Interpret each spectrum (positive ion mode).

{"title": 1, "pepmass": 316.2843, "z": "1+", "mz_values": [97.103, 111.080, 123.119, 214.215, 229.109, 237.219, 248.236, 250.252, 251.258, 260.239, 278.248, 279.232, 280.265, 281.266, 288.119, 298.275, 299.279, 316.286], "intensity_values": [41, 43, 41, 55, 45, 54, 48, 194, 56, 61, 96, 45, 999, 100, 51, 362, 73, 283], "annotation": ["C7H13+", "C7H11O+", "", "C13H28NO+", "", "", "C17H30N+", "C17H32N+", "", "", "", "", "C18H34NO+", "", "", "C18H36NO2+", "", "C18H38NO3+ precursor"]}
Assignment: The ion is C18H38NO3+. Estimated probability 0.97. tR 4.8 min.

{"title": 2, "pepmass": 302.1959, "z": "1+", "mz_values": [100.047, 132.030, 142.087, 143.098, 160.096, 188.092, 189.093, 191.066, 191.108, 207.136, 231.116, 249.148, 256.191, 257.191, 262.162, 283.198, 285.131, 302.196], "intensity_values": [122, 209, 665, 125, 369, 999, 266, 133, 144, 125, 160, 140, 460, 133, 125, 125, 144, 737], "annotation": ["", "C4H6NO4+", "C7H12NO2+", "", "C7H14NO3+", "C8H14NO4+", "", "", "C12H15O2+", "C13H19O2+", "", "C15H21O3+", "C14H26NO3+", "", "", "", "", "C15H28NO5+ precursor"]}
Assignment: The ion is C15H28NO5+. Estimated probability 0.92. tR 2.9 min.

{"title": 3, "pepmass": 227.1640, "z": "1+", "mz_values": [85.065, 121.109, 123.081, 127.114, 133.099, 138.118, 153.092, 164.070, 169.124, 173.135, 191.139, 193.236, 209.075, 209.124, 209.154, 210.156, 219.072, 227.166], "intensity_values": [113, 116, 235, 161, 126, 139, 145, 119, 119, 171, 264, 113, 113, 158, 999, 148, 116, 235], "annotation": ["C5H9O+", "", "C8H11O+", "C8H15O+", "", "", "C9H13O2+", "", "C10H17O2+", "C13H17+", "", "", "", "", "C13H21O2+", "", "", "C13H23O3+ precursor"]}
Assignment: The ion is C13H23O3+. Estimated probability 0.96. tR 2.7 min.

{"title": 4, "pepmass": 497.1650, "z": "1+", "mz_values": [85.027, 151.040, 152.046, 153.057, 154.063, 169.028, 169.050, 185.083, 255.116, 275.090, 276.091, 279.135, 295.080, 296.083, 297.149, 313.094, 314.100, 327.139], "intensity_values": [83, 999, 204, 117, 102, 85, 405, 431, 90, 124, 80, 145, 335, 74, 175, 547, 147, 74], "annotation": ["C4H5O2+", "C8H7O3+", "", "", "", "", "C8H9O4+", "C9H13O4+", "C20H15+", "C15H15O5+", "", "", "C14H15O7+", "", "C19H21O3+", "C14H17O8+", "", ""]}
Assignment: Ion C23H29O12+, likely [M+H]+ of C23H28O12; structure open. Likely class: Tannins. Estimated probability 0.95. tR 3.3 min.
Structure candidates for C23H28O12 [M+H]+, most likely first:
COc1cc(C(=O)OCC2OC(Oc3cc(OC)c(OC)c(OC)c3)C(O)C(O)C2O)ccc1O 0.44
none of these 0.56

{"title": 5, "pepmass": 227.1645, "z": "1+", "mz_values": [93.070, 99.082, 109.102, 123.082, 127.113, 128.117, 149.133, 151.113, 152.115, 167.112, 167.145, 168.138, 169.124, 173.132, 191.144, 209.153, 210.162, 227.165], "intensity_values": [128, 150, 433, 224, 991, 207, 196, 244, 96, 109, 245, 111, 127, 115, 232, 619, 86, 999], "annotation": ["C7H9+", "C6H11O+", "C8H13+", "C8H11O+", "C8H15O+", "", "C11H17+", "C10H15O+", "", "", "", "", "", "C13H17+", "C13H19O+", "C13H21O2+", "", "C13H23O3+ precursor"]}
Assignment: The ion is C13H23O3+. Estimated probability 1.00. tR 3.0 min.

{"title": 6, "pepmass": 365.2771, "z": "1+", "mz_values": [123.042, 126.052, 156.080, 158.084, 159.079, 209.044, 240.233, 241.241, 242.276, 262.165, 262.215, 307.203, 307.270, 308.276, 309.269, 357.143, 363.259, 365.278], "intensity_values": [34, 86, 34, 37, 29, 35, 157, 31, 34, 34, 160, 31, 224, 75, 31, 30, 35, 999], "annotation": ["", "C4H9NNaO2+", "", "", "", "", "C15H30NO+", "", "", "", "", "C15H28N2NaO3+", "C17H36N2NaO+", "", "", "", "", "C19H38N2NaO3+ precursor"]}
Assignment: Lauramidopropyl betaine, CCCCCCCCCCCC(=O)NCCC[N+](C)(C)CC(=O)[O-] or a close isomer (C19H38N2O3, [M+Na]+). Estimated probability 1.00. tR 4.6 min.
Structure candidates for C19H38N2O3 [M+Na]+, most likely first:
Lauramidopropyl betaine, CCCCCCCCCCCC(=O)NCCC[N+](C)(C)CC(=O)[O-] 1.00
none of these 0.00

{"title": 7, "pepmass": 227.1642, "z": "1+", "mz_values": [99.043, 99.082, 109.101, 119.089, 121.101, 124.082, 127.111, 133.099, 137.096, 149.133, 151.112, 153.089, 169.126, 173.135, 191.106, 209.153, 210.154, 227.164], "intensity_values": [213, 160, 202, 138, 129, 124, 275, 135, 149, 149, 275, 133, 166, 124, 115, 999, 198, 804], "annotation": ["C5H7O2+", "", "C8H13+", "", "C9H13+", "", "C8H15O+", "", "C9H13O+", "C11H17+", "C10H15O+", "C9H13O2+", "", "", "", "C13H21O2+", "", "C13H23O3+ precursor"]}
Assignment: Ion C13H23O3+, likely [M+H]+ of C13H22O3; structure open. Estimated probability 0.90. tR 2.9 min.

{"title": 8, "pepmass": 203.1282, "z": "1+", "mz_values": [83.093, 95.050, 97.070, 98.067, 111.081, 121.065, 129.094, 130.094, 139.074, 139.112, 141.056, 157.087, 157.123, 158.086, 175.097, 185.042, 185.117, 203.129], "intensity_values": [70, 39, 68, 57, 160, 35, 42, 37, 249, 42, 57, 99, 81, 46, 95, 40, 137, 999], "annotation": ["", "C6H7O+", "", "", "C7H11O+", "C8H9O+", "", "", "C8H11O2+", "C9H15O+", "C7H9O3+", "C8H13O3+", "C9H17O2+", "", "C8H15O4+", "", "C10H17O3+", "C10H19O4+ precursor"]}
Assignment: Ion C10H19O4+, likely [M+H]+ of C10H18O4; structure open. Estimated probability 0.93. tR 3.8 min.
Structure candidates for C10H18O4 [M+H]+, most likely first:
8-ethoxy-8-oxooctanoic acid, CCOC(=O)CCCCCCC(=O)O 0.15
none of these 0.85

{"title": 9, "pepmass": 227.1644, "z": "1+", "mz_values": [99.044, 99.081, 109.102, 121.102, 123.081, 124.085, 125.097, 127.074, 127.112, 128.114, 133.102, 151.113, 169.123, 191.144, 192.146, 209.155, 210.157, 227.165], "intensity_values": [104, 93, 236, 98, 276, 81, 164, 80, 661, 120, 112, 270, 90, 245, 83, 999, 126, 861], "annotation": ["C5H7O2+", "C6H11O+", "C8H13+", "C9H13+", "C8H11O+", "", "C8H13O+", "C7H11O2+", "C8H15O+", "", "C10H13+", "C10H15O+", "C10H17O2+", "C13H19O+", "", "C13H21O2+", "", "C13H23O3+ precursor"]}
Assignment: The ion is C13H23O3+. Estimated probability 1.00. tR 3.0 min.

{"title": 10, "pepmass": 233.1384, "z": "1+", "mz_values": [93.066, 105.072, 107.083, 123.082, 124.084, 128.165, 141.093, 151.077, 156.089, 169.088, 169.122, 187.100, 189.117, 197.118, 198.121, 215.130, 216.138, 233.141], "intensity_values": [90, 131, 99, 441, 131, 92, 115, 999, 92, 328, 99, 210, 97, 902, 148, 810, 210, 173], "annotation": ["", "", "", "C8H11O+", "", "", "", "C9H11O2+", "", "C9H13O3+", "C10H17O2+", "", "", "C11H17O3+", "", "C11H19O4+", "", "C11H21O5+ precursor"]}
Assignment: Ion C11H21O5+, likely [M+H]+ of C11H20O5; structure open. Estimated probability 0.93. tR 3.0 min.

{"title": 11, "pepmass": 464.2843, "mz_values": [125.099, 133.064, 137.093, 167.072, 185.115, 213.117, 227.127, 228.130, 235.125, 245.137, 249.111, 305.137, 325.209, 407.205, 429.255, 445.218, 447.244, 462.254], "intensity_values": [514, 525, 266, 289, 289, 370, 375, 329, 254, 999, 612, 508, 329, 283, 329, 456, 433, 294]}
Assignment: No annotation. tR 4.5 min.

{"title": 12, "pepmass": 479.3936, "z": "1+", "mz_values": [85.101, 89.042, 89.061, 113.130, 117.095, 125.059, 133.063, 133.086, 134.090, 175.099, 177.115, 197.225, 221.138, 283.176, 284.176, 285.281, 329.305, 479.397], "intensity_values": [215, 125, 734, 96, 108, 102, 160, 734, 99, 102, 451, 169, 157, 693, 169, 230, 201, 999], "annotation": ["C6H13+", "", "", "", "", "C7H9O2+", "", "", "", "", "", "C14H29+", "", "C12H27O7+", "", "C18H37O2+", "C20H41O3+", "C26H55O7+ precursor"]}
Assignment: Ion C26H55O7+, likely [M+H]+ of C26H54O7; structure open. Likely class: Organooxygen compounds. Estimated probability 0.94. tR 7.3 min.
Structure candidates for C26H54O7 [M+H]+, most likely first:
3,6,9,12,15,18-Hexaoxadotriacontan-1-ol, CCCCCCCCCCCCCCOCCOCCOCCOCCOCCOCCO 0.47
none of these 0.53

{"title": 13, "pepmass": 263.1492, "z": "1+", "mz_values": [97.105, 99.044, 113.061, 125.095, 152.043, 171.099, 177.092, 189.115, 190.118, 198.091, 201.110, 207.039, 225.096, 227.129, 227.162, 228.143, 245.138, 263.151], "intensity_values": [129, 149, 951, 145, 129, 399, 121, 391, 173, 125, 129, 137, 125, 995, 262, 169, 999, 423], "annotation": ["", "C5H7O2+", "C6H9O2+", "C8H13O+", "", "", "C11H13O2+", "", "", "", "C10H17O4+", "", "", "C12H19O4+", "", "", "C12H21O5+", "C12H23O6+ precursor"]}
Assignment: The ion is C12H23O6+. Estimated probability 0.91. tR 3.0 min.

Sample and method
Organism or sample type: Homo sapiens
Mass spectrometer: maXis
Time: Week 10
Clinical group: healthy
Material: skin swab, upper back
Method: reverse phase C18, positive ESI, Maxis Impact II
Data set: Lululemon clothes study
Keywords: clothes, beauty
MassIVE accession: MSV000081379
